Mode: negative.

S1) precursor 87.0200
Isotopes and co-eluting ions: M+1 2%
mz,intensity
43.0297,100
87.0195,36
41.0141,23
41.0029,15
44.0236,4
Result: Ion formula C2H3N2O2-; adduct and structure open. Class: Carboxylic acids and derivatives. Estimated probability 0.99. RT 417 s. Energy setting: 35.

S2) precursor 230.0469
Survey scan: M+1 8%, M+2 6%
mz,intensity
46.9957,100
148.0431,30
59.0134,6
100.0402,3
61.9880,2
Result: No confident match or formula. RT 420 s. Energy setting: 35.

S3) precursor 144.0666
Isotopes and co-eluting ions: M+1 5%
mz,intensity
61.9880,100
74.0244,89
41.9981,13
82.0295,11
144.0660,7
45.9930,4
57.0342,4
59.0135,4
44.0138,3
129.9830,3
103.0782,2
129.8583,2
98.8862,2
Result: Main product ions: 82.0295 C4H4NO-, 74.0244 C2H4NO2-, 57.0342 C3H5O-, 41.9981 CNO-. Ion formula C6H10NO3-; adduct and structure open. Estimated probability 1.00. RT 422 s. Energy setting: 35.

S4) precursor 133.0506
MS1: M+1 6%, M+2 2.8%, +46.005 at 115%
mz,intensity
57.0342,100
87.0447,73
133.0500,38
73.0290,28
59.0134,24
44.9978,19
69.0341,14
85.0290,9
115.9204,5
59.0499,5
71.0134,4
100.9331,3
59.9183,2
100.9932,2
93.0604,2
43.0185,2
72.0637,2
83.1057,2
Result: Main product ions: 87.0447 C4H7O2-, 73.0290 C3H5O2-, 69.0341 C4H5O-, 59.0134 C2H3O2-, 57.0342 C3H5O-, 44.9978 CHO2-. Ion formula C5H9O4-; adduct and structure open. Estimated probability 1.00. RT 429 s. Energy setting: 35.

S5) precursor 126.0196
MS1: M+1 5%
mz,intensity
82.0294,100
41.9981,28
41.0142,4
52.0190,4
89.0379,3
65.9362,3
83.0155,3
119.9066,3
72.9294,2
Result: Fragment formulas: 82.0294 C4H4NO-, 52.0190 C3H2N-, 41.9981 CNO-. Likely formula C5H5NO3 ([M-H]-, ion C5H4NO3-). Estimated probability 0.99. RT 432 s. Energy setting: 35.
Structure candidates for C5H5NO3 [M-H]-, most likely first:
5-oxo-1,2-dihydropyrrole-3-carboxylic acid, O=C1C=C(C(=O)O)CN1, p=0.24
1H-Pyrrole-2-carboxylic acid, 4,5-dihydro-5-oxo-, O=C1CC=C(C(=O)O)N1, p=0.05
4-isocyanatobut-2-enoic acid, O=C=NCC=CC(=O)O, p=0.04
other, p=0.67

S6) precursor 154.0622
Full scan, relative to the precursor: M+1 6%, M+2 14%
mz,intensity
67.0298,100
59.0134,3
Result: Ion formula C6H8N3O2-; adduct and structure open. Estimated probability 0.99. RT 433 s. Energy setting: 35.

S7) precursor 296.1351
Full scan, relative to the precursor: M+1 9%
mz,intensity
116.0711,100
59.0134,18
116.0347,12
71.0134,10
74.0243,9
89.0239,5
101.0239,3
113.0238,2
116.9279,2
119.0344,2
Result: Best ion formula, uncertain: C11H22NO8-. Estimated probability 0.66. RT 435 s. Energy setting: 35.

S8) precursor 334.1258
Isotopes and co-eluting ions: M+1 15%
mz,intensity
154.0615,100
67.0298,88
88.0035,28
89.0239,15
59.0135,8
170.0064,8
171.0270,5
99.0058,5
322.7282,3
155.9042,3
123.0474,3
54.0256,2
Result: Assigned ions: 154.0615 C6H8N3O2-, 88.0035 C2H2NO3-, 67.0298 C3H3N2-. Best formula C12H21N3O8 as [M-H]-; not identified further. RT 436 s. Energy setting: 35.

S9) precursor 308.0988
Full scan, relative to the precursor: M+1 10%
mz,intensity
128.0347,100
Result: Likely formula C11H19NO9 ([M-H]-, ion C11H18NO9-). Estimated probability 0.91. RT 447 s. Energy setting: 35.
Structure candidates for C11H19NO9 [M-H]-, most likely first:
NC(CCC(=O)OC1OC(CO)C(O)C(O)C1O)C(=O)O, p=0.21
NC(CCC(=O)OC(C=O)C(O)C(O)C(O)CO)C(=O)O, p=0.05
NC(CCC(=O)O)C(=O)OCC(O)C(O)C(O)C(O)C=O, p=0.05
other, p=0.69

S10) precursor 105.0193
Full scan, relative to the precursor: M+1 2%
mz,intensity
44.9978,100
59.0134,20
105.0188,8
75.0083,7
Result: Ion formula C3H5O4-; adduct and structure open. Estimated probability 1.00. RT 454 s. Energy setting: 35.

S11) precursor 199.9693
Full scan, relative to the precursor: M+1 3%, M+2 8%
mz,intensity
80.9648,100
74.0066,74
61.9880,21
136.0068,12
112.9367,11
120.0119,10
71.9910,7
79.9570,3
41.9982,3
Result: Neutral formula C3H7NO5S2 ([M-H]-); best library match Cysteine-S-sulfate, SMILES NC(CSS(=O)(=O)O)C(=O)O. Class: Organic acids and derivatives > Carboxylic acids and derivatives. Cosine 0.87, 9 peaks. RT 460 s. Energy setting: 35.

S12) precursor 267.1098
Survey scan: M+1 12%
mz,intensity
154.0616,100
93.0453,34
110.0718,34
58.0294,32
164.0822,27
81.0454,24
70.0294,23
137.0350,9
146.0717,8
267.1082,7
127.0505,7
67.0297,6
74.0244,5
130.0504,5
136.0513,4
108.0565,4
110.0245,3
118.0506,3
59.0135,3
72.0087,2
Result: Neutral formula C11H16N4O4 ([M-H]-); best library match N-Acetyl-L-carnosine, SMILES CC(=O)NCCC(=O)NC(Cc1cnc[nH]1)C(=O)O. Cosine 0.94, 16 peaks. RT 491 s. Energy setting: 35.

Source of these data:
Organism: Homo sapiens
Mass spectrometer: Thermo Orbitrap Fusion Lumos Tribrid
Preparation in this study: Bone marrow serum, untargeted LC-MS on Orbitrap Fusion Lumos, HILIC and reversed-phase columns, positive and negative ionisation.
Study design: Bone marrow serum from leukemia patients 28 days after CD19 CAR T cell therapy was profiled by untargeted metabolomics. The design compares long-term with short-term responders to find immunometabolic determinants of lasting response.
Material: bone marrow serum
Method: HILIC negative
Clinical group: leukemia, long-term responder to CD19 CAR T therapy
Treatment: CD19 CAR T cell therapy
Time: day 28 after CAR T infusion
Dataset: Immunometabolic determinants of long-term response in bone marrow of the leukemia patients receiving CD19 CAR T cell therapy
